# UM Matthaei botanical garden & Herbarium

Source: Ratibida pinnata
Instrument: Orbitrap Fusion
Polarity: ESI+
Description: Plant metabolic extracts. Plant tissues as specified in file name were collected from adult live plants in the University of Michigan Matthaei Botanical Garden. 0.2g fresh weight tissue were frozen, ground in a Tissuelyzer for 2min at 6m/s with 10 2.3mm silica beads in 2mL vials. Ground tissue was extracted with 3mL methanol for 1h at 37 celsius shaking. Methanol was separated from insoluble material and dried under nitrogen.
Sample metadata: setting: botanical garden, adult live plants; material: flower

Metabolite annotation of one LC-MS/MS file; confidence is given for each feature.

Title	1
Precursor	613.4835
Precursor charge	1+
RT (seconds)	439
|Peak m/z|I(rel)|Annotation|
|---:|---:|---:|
|67.0551|76|C5H7+|
|81.0705|157|C6H9+|
|95.0863|140|C7H11+|
|107.0857|69|C8H11+|
|109.1016|135|C8H13+|
|121.1015|130|C9H13+|
|123.1170|103|C9H15+|
|133.1018|94|C10H13+|
|135.1172|87|C10H15+|
|147.1169|108|C11H15+|
|149.1324|86|C11H17+|
|159.1168|61|C12H15+|
|175.1480|60|C13H19+|
|187.1483|80|C14H19+|
|259.2053|111|C18H27O+|
|261.2225|164|C18H29O+|
|333.2429|80|C21H33O3+|
|335.2577|268|C21H35O3+|
|337.2735|117|C21H37O3+|
|539.4462|68|C36H59O3+|
|595.4703|135|C39H63O4+|
|613.4829|1000|precursor|
Call: Ion C39H65O5+, likely [M+H]+ of C39H64O5; structure open. Likely class: Glycerolipids.

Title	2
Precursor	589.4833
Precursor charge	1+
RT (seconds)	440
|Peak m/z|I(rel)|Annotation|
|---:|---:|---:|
|93.0705|78|C7H9+|
|95.0860|106|C7H11+|
|109.1018|85|C8H13+|
|119.0859|78|C9H11+|
|121.1014|77|C9H13+|
|131.0859|61|C10H11+|
|133.1012|120|C10H13+|
|135.1171|84|C10H15+|
|145.1009|71|C11H13+|
|147.1170|253|C11H15+|
|159.1171|99|C12H15+|
|161.1325|236|C12H17+|
|173.1325|62|C13H17+|
|175.1485|158|C13H19+|
|231.2108|100|C17H27+|
|241.1951|312|C18H25+|
|259.2058|862|C18H27O+|
|311.2571|57|C19H35O3+|
|313.2740|1000|C19H37O3+|
|333.2424|506|C21H33O3+|
|571.4755|143|C37H63O4+|
|589.4840|384|precursor|
Call: Ion C37H65O5+, likely [M+H]+ of C37H64O5; structure open.

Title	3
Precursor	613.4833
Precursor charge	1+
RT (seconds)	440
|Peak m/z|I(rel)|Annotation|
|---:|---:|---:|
|67.0550|116|C5H7+|
|69.0706|76|C5H9+|
|81.0706|171|C6H9+|
|93.0703|82|C7H9+|
|95.0861|161|C7H11+|
|109.1015|170|C8H13+|
|121.1014|108|C9H13+|
|123.1170|96|C9H15+|
|133.1014|120|C10H13+|
|135.1171|95|C10H15+|
|147.1168|118|C11H15+|
|149.1325|96|C11H17+|
|161.1326|105|C12H17+|
|173.1324|86|C13H17+|
|259.2053|113|C18H27O+|
|261.2197|175||
|333.2416|112|C21H33O3+|
|335.2579|340|C21H35O3+|
|337.2738|130|C21H37O3+|
|521.4318|78||
|595.4728|80|C39H63O4+|
|613.4826|1000|precursor|
Call: Ion C39H65O5+, likely [M+H]+ of C39H64O5; structure open. Likely class: Glycerolipids.

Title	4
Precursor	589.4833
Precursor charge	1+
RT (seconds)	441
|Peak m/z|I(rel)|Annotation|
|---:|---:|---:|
|83.0862|48|C6H11+|
|95.0859|122|C7H11+|
|105.0703|58|C8H9+|
|109.1014|65|C8H13+|
|119.0858|54|C9H11+|
|121.1015|57|C9H13+|
|133.1012|103|C10H13+|
|135.1170|68|C10H15+|
|145.1013|54|C11H13+|
|147.1167|151|C11H15+|
|149.1326|57|C11H17+|
|161.1324|221|C12H17+|
|171.1168|57|C13H15+|
|175.1485|109|C13H19+|
|231.2108|69|C17H27+|
|241.1951|333|C18H25+|
|259.2056|798|C18H27O+|
|313.2737|1000|C19H37O3+|
|315.2317|57|C21H31O2+|
|333.2423|510|C21H33O3+|
|571.4713|128|C37H63O4+|
|589.4852|319|precursor|
Call: Composition C37H65O5+; not identified further.

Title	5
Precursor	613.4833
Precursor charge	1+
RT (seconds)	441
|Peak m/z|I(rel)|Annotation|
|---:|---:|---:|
|67.0550|103|C5H7+|
|81.0706|192|C6H9+|
|95.0858|161|C7H11+|
|107.0860|78|C8H11+|
|109.1016|124|C8H13+|
|121.1014|127|C9H13+|
|123.1172|101|C9H15+|
|133.1011|89|C10H13+|
|135.1168|120|C10H15+|
|145.1008|71|C11H13+|
|147.1169|82|C11H15+|
|149.1329|74|C11H17+|
|159.1174|70|C12H15+|
|173.1322|82|C13H17+|
|259.2056|100|C18H27O+|
|261.2223|159|C18H29O+|
|333.2417|62|C21H33O3+|
|335.2583|269|C21H35O3+|
|337.2743|147|C21H37O3+|
|521.4347|68|C36H57O2+|
|595.4730|153|C39H63O4+|
|613.4832|1000|precursor|
Call: Ion C39H65O5+, likely [M+H]+ of C39H64O5; structure open. Likely class: Glycerolipids.

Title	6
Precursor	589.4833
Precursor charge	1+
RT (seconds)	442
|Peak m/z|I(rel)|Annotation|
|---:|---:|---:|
|57.0707|116|C4H9+|
|71.0862|142|C5H11+|
|81.0706|132|C6H9+|
|95.0860|203|C7H11+|
|109.1017|110|C8H13+|
|119.0857|147|C9H11+|
|121.1014|106|C9H13+|
|133.1013|174|C10H13+|
|135.1171|145|C10H15+|
|145.1014|101|C11H13+|
|147.1169|244|C11H15+|
|149.1327|109|C11H17+|
|159.1167|118|C12H15+|
|161.1324|334|C12H17+|
|173.1331|99|C13H17+|
|175.1485|148|C13H19+|
|231.2118|115|C17H27+|
|241.1953|418|C18H25+|
|259.2057|988|C18H27O+|
|313.2738|1000|C19H37O3+|
|333.2428|481|C21H33O3+|
|589.4868|164|precursor|
Call: Composition C37H65O5+; not identified further.

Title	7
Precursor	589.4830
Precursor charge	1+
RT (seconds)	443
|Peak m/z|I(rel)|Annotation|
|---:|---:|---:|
|57.0707|137|C4H9+|
|71.0863|128|C5H11+|
|81.0704|140|C6H9+|
|95.0859|175|C7H11+|
|105.0702|88|C8H9+|
|107.0859|85|C8H11+|
|109.1014|94|C8H13+|
|119.0858|133|C9H11+|
|133.1013|188|C10H13+|
|135.1169|118|C10H15+|
|145.1013|104|C11H13+|
|147.1169|273|C11H15+|
|159.1167|103|C12H15+|
|161.1325|325|C12H17+|
|175.1482|155|C13H19+|
|185.1334|95|C14H17+|
|231.2109|93|C17H27+|
|241.1953|353|C18H25+|
|259.2057|971|C18H27O+|
|313.2737|1000|C19H37O3+|
|333.2424|428|C21H33O3+|
|589.4854|120|precursor|
Call: Composition C37H65O5+; not identified further. Likely class: Glycerolipids.

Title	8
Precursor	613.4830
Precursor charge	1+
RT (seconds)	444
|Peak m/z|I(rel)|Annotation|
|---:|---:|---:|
|67.0550|125|C5H7+|
|81.0704|219|C6H9+|
|93.0704|92|C7H9+|
|95.0860|216|C7H11+|
|107.0861|87|C8H11+|
|109.1017|151|C8H13+|
|121.1015|127|C9H13+|
|131.0855|75|C10H11+|
|133.1015|96|C10H13+|
|135.1171|97|C10H15+|
|147.1171|75|C11H15+|
|149.1326|106|C11H17+|
|159.1171|94|C12H15+|
|163.1476|78|C12H19+|
|173.1328|87|C13H17+|
|259.2054|113|C18H27O+|
|261.2208|121|C18H29O+|
|335.2584|248|C21H35O3+|
|337.2748|173|C21H37O3+|
|521.4351|97|C36H57O2+|
|595.4711|138|C39H63O4+|
|613.4832|1000|precursor|
Call: Ion C39H65O5+, likely [M+H]+ of C39H64O5; structure open. Likely class: Glycerolipids.

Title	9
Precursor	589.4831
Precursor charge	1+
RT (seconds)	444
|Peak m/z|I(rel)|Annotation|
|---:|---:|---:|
|57.0707|153|C4H9+|
|71.0863|132|C5H11+|
|81.0705|127|C6H9+|
|85.1017|90|C6H13+|
|95.0860|179|C7H11+|
|107.0858|90|C8H11+|
|109.1016|123|C8H13+|
|119.0859|127|C9H11+|
|121.1015|121|C9H13+|
|133.1013|182|C10H13+|
|135.1167|99|C10H15+|
|147.1169|278|C11H15+|
|159.1169|110|C12H15+|
|161.1326|268|C12H17+|
|173.1327|110|C13H17+|
|175.1482|154|C13H19+|
|231.2113|108|C17H27+|
|241.1952|386|C18H25+|
|259.2057|983|C18H27O+|
|313.2737|1000|C19H37O3+|
|333.2422|470|C21H33O3+|
|589.4847|140|precursor|
Call: Composition C37H65O5+; not identified further. Likely class: Glycerolipids.

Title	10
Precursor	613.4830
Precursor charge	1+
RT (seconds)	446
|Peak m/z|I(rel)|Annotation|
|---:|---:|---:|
|67.0551|94|C5H7+|
|81.0704|148|C6H9+|
|95.0861|185|C7H11+|
|107.0860|68|C8H11+|
|109.1016|139|C8H13+|
|121.1014|133|C9H13+|
|123.1171|104|C9H15+|
|131.0854|67|C10H11+|
|135.1168|106|C10H15+|
|147.1169|72|C11H15+|
|159.1170|63|C12H15+|
|161.1325|88|C12H17+|
|173.1324|114|C13H17+|
|187.1479|73|C14H19+|
|259.2057|131|C18H27O+|
|261.2211|198|C18H29O+|
|333.2424|92|C21H33O3+|
|335.2574|247|C21H35O3+|
|337.2737|122|C21H37O3+|
|521.4374|77|C36H57O2+|
|595.4736|140|C39H63O4+|
|613.4821|1000|precursor|
Call: Ion C39H65O5+, likely [M+H]+ of C39H64O5; structure open. Likely class: Glycerolipids.

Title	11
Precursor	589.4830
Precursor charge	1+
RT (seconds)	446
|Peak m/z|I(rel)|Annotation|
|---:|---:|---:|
|57.0707|130|C4H9+|
|71.0862|134|C5H11+|
|81.0705|137|C6H9+|
|95.0860|184|C7H11+|
|109.1015|128|C8H13+|
|119.0857|116|C9H11+|
|121.1014|115|C9H13+|
|133.1013|192|C10H13+|
|135.1169|138|C10H15+|
|145.1012|103|C11H13+|
|147.1169|274|C11H15+|
|149.1326|96|C11H17+|
|159.1169|105|C12H15+|
|161.1325|309|C12H17+|
|171.1168|97|C13H15+|
|175.1482|157|C13H19+|
|231.2107|117|C17H27+|
|241.1951|426|C18H25+|
|259.2057|972|C18H27O+|
|313.2737|1000|C19H37O3+|
|333.2423|477|C21H33O3+|
|589.4816|106|precursor|
Call: Composition C37H65O5+; not identified further. Likely class: Glycerolipids.

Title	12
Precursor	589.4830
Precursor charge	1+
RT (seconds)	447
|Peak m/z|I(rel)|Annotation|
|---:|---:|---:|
|57.0707|108|C4H9+|
|71.0862|119|C5H11+|
|81.0705|125|C6H9+|
|83.0862|91|C6H11+|
|95.0860|164|C7H11+|
|109.1015|123|C8H13+|
|119.0858|126|C9H11+|
|133.1014|165|C10H13+|
|135.1169|117|C10H15+|
|145.1013|94|C11H13+|
|147.1169|266|C11H15+|
|149.1325|94|C11H17+|
|159.1168|116|C12H15+|
|161.1326|289|C12H17+|
|175.1481|158|C13H19+|
|185.1327|92|C14H17+|
|231.2108|113|C17H27+|
|241.1951|397|C18H25+|
|259.2057|1000|C18H27O+|
|313.2737|979|C19H37O3+|
|333.2424|463|C21H33O3+|
|589.4832|105|precursor|
Call: Composition C37H65O5+; not identified further. Likely class: Glycerolipids.

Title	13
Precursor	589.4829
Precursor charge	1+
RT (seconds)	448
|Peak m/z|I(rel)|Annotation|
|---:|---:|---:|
|57.0707|126|C4H9+|
|71.0862|132|C5H11+|
|81.0705|125|C6H9+|
|95.0860|182|C7H11+|
|109.1016|119|C8H13+|
|119.0859|126|C9H11+|
|121.1014|101|C9H13+|
|133.1014|191|C10H13+|
|135.1170|113|C10H15+|
|147.1169|277|C11H15+|
|149.1327|96|C11H17+|
|159.1170|117|C12H15+|
|161.1326|305|C12H17+|
|171.1169|98|C13H15+|
|175.1482|165|C13H19+|
|185.1326|90|C14H17+|
|231.2109|142|C17H27+|
|241.1951|425|C18H25+|
|259.2057|981|C18H27O+|
|313.2737|1000|C19H37O3+|
|333.2425|457|C21H33O3+|
|589.4842|100|precursor|
Call: Composition C37H65O5+; not identified further. Likely class: Glycerolipids.

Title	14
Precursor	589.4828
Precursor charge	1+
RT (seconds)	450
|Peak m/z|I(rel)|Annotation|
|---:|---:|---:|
|57.0707|114|C4H9+|
|71.0863|104|C5H11+|
|81.0705|127|C6H9+|
|95.0861|167|C7H11+|
|109.1015|99|C8H13+|
|119.0858|110|C9H11+|
|121.1015|85|C9H13+|
|133.1013|164|C10H13+|
|135.1170|114|C10H15+|
|147.1169|265|C11H15+|
|149.1326|94|C11H17+|
|159.1170|110|C12H15+|
|161.1326|280|C12H17+|
|171.1168|85|C13H15+|
|175.1482|162|C13H19+|
|185.1326|85|C14H17+|
|231.2106|108|C17H27+|
|241.1951|380|C18H25+|
|259.2058|940|C18H27O+|
|313.2737|1000|C19H37O3+|
|333.2424|443|C21H33O3+|
|589.4839|81|precursor|
Call: Composition C37H65O5+; not identified further. Likely class: Glycerolipids.

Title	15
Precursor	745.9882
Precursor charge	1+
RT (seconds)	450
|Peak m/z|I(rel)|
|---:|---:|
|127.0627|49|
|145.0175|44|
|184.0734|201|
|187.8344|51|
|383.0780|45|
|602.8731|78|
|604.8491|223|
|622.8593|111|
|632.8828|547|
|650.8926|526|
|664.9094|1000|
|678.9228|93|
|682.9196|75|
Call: Unassigned.

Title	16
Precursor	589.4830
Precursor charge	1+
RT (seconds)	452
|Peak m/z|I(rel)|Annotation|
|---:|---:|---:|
|57.0707|127|C4H9+|
|71.0863|131|C5H11+|
|81.0705|137|C6H9+|
|95.0860|168|C7H11+|
|109.1016|132|C8H13+|
|119.0858|116|C9H11+|
|121.1014|112|C9H13+|
|133.1014|194|C10H13+|
|135.1170|120|C10H15+|
|145.1013|104|C11H13+|
|147.1170|279|C11H15+|
|159.1170|122|C12H15+|
|161.1325|320|C12H17+|
|171.1170|93|C13H15+|
|175.1481|153|C13H19+|
|185.1328|92|C14H17+|
|231.2110|141|C17H27+|
|241.1951|450|C18H25+|
|259.2058|991|C18H27O+|
|313.2738|1000|C19H37O3+|
|333.2425|462|C21H33O3+|
|589.4837|99|precursor|
Call: Composition C37H65O5+; not identified further.

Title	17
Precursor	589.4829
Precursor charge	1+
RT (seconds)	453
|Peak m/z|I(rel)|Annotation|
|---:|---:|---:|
|57.0707|125|C4H9+|
|71.0863|109|C5H11+|
|81.0705|127|C6H9+|
|83.0862|98|C6H11+|
|95.0860|179|C7H11+|
|105.0703|92|C8H9+|
|109.1015|105|C8H13+|
|119.0858|120|C9H11+|
|121.1013|98|C9H13+|
|133.1013|160|C10H13+|
|135.1170|114|C10H15+|
|147.1169|264|C11H15+|
|149.1327|91|C11H17+|
|159.1171|107|C12H15+|
|161.1326|279|C12H17+|
|175.1482|136|C13H19+|
|231.2108|108|C17H27+|
|241.1951|408|C18H25+|
|259.2057|1000|C18H27O+|
|313.2737|967|C19H37O3+|
|333.2425|430|C21H33O3+|
|589.4849|90|precursor|
Call: Composition C37H65O5+; not identified further.

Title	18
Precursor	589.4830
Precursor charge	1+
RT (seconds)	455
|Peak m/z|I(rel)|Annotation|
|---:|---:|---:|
|57.0707|113|C4H9+|
|71.0862|110|C5H11+|
|81.0705|131|C6H9+|
|95.0860|167|C7H11+|
|109.1015|108|C8H13+|
|119.0858|130|C9H11+|
|121.1013|96|C9H13+|
|133.1013|161|C10H13+|
|135.1169|130|C10H15+|
|145.1015|85|C11H13+|
|147.1169|293|C11H15+|
|159.1169|115|C12H15+|
|161.1326|277|C12H17+|
|171.1172|100|C13H15+|
|173.1328|88|C13H17+|
|175.1483|153|C13H19+|
|231.2107|99|C17H27+|
|241.1952|377|C18H25+|
|259.2057|980|C18H27O+|
|313.2737|1000|C19H37O3+|
|333.2425|430|C21H33O3+|
|589.4831|86|precursor|
Call: Composition C37H65O5+; not identified further. Likely class: Glycerolipids.

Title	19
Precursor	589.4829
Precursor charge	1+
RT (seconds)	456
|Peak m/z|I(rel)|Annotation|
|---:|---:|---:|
|57.0707|126|C4H9+|
|71.0862|117|C5H11+|
|81.0704|131|C6H9+|
|95.0860|164|C7H11+|
|109.1016|116|C8H13+|
|119.0857|111|C9H11+|
|121.1014|105|C9H13+|
|133.1012|172|C10H13+|
|135.1169|112|C10H15+|
|147.1169|282|C11H15+|
|149.1326|103|C11H17+|
|159.1169|115|C12H15+|
|161.1325|285|C12H17+|
|171.1167|94|C13H15+|
|175.1482|153|C13H19+|
|185.1324|90|C14H17+|
|231.2107|117|C17H27+|
|241.1951|397|C18H25+|
|259.2057|959|C18H27O+|
|313.2737|1000|C19H37O3+|
|333.2424|456|C21H33O3+|
|589.4842|108|precursor|
Call: Composition C37H65O5+; not identified further. Likely class: Glycerolipids.

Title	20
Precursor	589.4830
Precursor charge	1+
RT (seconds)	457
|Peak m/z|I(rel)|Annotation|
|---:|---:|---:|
|57.0707|133|C4H9+|
|71.0863|106|C5H11+|
|81.0705|119|C6H9+|
|95.0861|160|C7H11+|
|109.1016|100|C8H13+|
|119.0858|124|C9H11+|
|121.1015|113|C9H13+|
|133.1013|158|C10H13+|
|135.1170|108|C10H15+|
|147.1169|253|C11H15+|
|159.1170|105|C12H15+|
|161.1325|273|C12H17+|
|171.1172|79|C13H15+|
|173.1326|89|C13H17+|
|175.1482|138|C13H19+|
|185.1328|83|C14H17+|
|231.2107|123|C17H27+|
|241.1951|404|C18H25+|
|259.2057|980|C18H27O+|
|313.2737|1000|C19H37O3+|
|333.2424|445|C21H33O3+|
|589.4835|82|precursor|
Call: Composition C37H65O5+; not identified further. Likely class: Glycerolipids.

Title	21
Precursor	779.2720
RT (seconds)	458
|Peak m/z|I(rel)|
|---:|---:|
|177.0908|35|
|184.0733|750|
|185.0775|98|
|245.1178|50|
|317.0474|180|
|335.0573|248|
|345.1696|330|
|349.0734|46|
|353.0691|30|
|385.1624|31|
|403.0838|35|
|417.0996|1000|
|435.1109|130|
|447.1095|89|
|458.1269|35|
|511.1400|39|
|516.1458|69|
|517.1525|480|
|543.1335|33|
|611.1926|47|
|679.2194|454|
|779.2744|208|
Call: Not annotated.

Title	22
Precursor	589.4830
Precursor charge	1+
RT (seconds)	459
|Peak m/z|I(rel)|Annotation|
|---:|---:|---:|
|57.0707|108|C4H9+|
|71.0862|119|C5H11+|
|81.0705|129|C6H9+|
|85.1017|92|C6H13+|
|95.0860|182|C7H11+|
|109.1015|111|C8H13+|
|119.0859|117|C9H11+|
|121.1014|104|C9H13+|
|133.1014|142|C10H13+|
|135.1171|107|C10H15+|
|145.1014|112|C11H13+|
|147.1170|267|C11H15+|
|159.1170|94|C12H15+|
|161.1326|260|C12H17+|
|171.1166|93|C13H15+|
|175.1482|129|C13H19+|
|185.1330|87|C14H17+|
|241.1951|339|C18H25+|
|259.2057|861|C18H27O+|
|313.2737|1000|C19H37O3+|
|333.2425|389|C21H33O3+|
|589.4827|99|precursor|
Call: Composition C37H65O5+; not identified further. Likely class: Glycerolipids.

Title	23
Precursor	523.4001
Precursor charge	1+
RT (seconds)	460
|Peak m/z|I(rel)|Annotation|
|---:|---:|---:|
|57.0708|240|C4H9+|
|69.0706|92|C5H9+|
|71.0863|240|C5H11+|
|81.0341|191|C5H5O+|
|81.0706|249|C6H9+|
|83.0862|217|C6H11+|
|85.1018|147|C6H13+|
|95.0860|263|C7H11+|
|105.0702|94|C8H9+|
|109.1015|148|C8H13+|
|119.0857|96|C9H11+|
|121.1014|92|C9H13+|
|123.1170|189|C9H15+|
|147.1168|389|C11H15+|
|165.1275|236|C11H17O+|
|175.1118|99|C12H15O+|
|193.1224|586|C12H17O2+|
|239.2368|95|C16H31O+|
|267.1591|1000|C15H23O4+|
|313.2736|733|C19H37O3+|
|505.3897|388|C31H53O5+|
|523.3998|609|precursor|
Call: Ion C31H55O6+, likely [M+H]+ of C31H54O6; structure open.

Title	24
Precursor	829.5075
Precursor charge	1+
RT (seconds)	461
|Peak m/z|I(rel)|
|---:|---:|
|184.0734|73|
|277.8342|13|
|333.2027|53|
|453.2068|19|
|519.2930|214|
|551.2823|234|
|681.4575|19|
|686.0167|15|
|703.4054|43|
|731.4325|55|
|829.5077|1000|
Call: No annotation.

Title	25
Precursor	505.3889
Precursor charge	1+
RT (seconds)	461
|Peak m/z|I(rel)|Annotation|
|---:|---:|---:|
|57.0707|256|C4H9+|
|67.0550|87|C5H7+|
|69.0706|67|C5H9+|
|71.0862|244|C5H11+|
|81.0341|409|C5H5O+|
|81.0705|162|C6H9+|
|83.0862|320|C6H11+|
|85.1018|172|C6H13+|
|95.0497|155|C6H7O+|
|95.0860|240|C7H11+|
|97.1017|81|C7H13+|
|109.1016|166|C8H13+|
|111.0807|95|C7H11O+|
|119.0857|56|C9H11+|
|123.1170|89|C9H15+|
|147.1170|67|C11H15+|
|157.1014|98|C12H13+|
|175.1119|126|C12H15O+|
|193.1224|691|C12H17O2+|
|239.2369|123|C16H31O+|
|249.1487|80|C15H21O3+|
|505.3892|1000|precursor|
Call: Composition C31H53O5+; not identified further.
